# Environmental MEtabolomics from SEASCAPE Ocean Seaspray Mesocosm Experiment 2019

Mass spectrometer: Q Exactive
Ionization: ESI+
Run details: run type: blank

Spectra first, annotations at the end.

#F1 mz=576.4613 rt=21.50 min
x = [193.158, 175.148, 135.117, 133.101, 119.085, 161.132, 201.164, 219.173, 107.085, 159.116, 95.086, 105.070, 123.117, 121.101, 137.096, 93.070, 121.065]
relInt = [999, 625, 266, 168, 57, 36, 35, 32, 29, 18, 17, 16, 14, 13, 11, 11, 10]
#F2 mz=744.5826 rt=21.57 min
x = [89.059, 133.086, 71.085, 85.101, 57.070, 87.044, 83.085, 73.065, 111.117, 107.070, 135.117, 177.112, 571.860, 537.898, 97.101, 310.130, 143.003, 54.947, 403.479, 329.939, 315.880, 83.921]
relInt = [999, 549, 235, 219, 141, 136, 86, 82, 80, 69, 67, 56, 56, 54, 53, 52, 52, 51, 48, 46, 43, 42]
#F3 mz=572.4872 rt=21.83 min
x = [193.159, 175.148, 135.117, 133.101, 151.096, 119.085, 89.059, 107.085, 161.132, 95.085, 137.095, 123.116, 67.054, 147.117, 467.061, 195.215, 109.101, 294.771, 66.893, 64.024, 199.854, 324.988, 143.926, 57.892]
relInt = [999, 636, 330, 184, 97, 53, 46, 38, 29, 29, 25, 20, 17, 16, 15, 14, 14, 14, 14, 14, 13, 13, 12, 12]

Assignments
F1 (576.4613): Level 4: C35H58O5 | [M+NH4]+.
Fragment ions: 119.085 C9H11+; 133.101 C10H13+; 135.117 C10H15+; 175.148 C13H19+; 193.158 C13H21O+
F2 (744.5826): Ion C38H82NO12+, likely [M+NH4]+ of C38H78O12; structure open. Likely class: Organooxygen compounds.
Ranked candidates for C38H78O12 [M+NH4]+: 44% CCCCCCCCCCCCCCCCOCCOCCOCCOCCOCCOCCOCCOCCOCCOCCOCCO; 56% something else
Fragment ions: 57.070 C4H9+; 71.085 C5H11+; 73.065 C4H9O+; 83.085 C6H11+; 85.101 C6H13+; 87.044 C4H7O2+; 89.059 C4H9O2+; 97.101 C7H13+; 107.070 C4H11O3+; 111.117 C8H15+; 133.086 C6H13O3+; 135.117 C10H15+; 177.112 C8H17O4+
F3 (572.4872): Best ion formula, uncertain: C33H66NO6+. Another ion of the same compound would help confirm this.
Fragment ions: 119.085 C9H11+; 133.101 C10H13+; 135.117 C10H15+; 151.096 C6H15O4+; 175.148 C13H19+; 193.159 C13H21O+
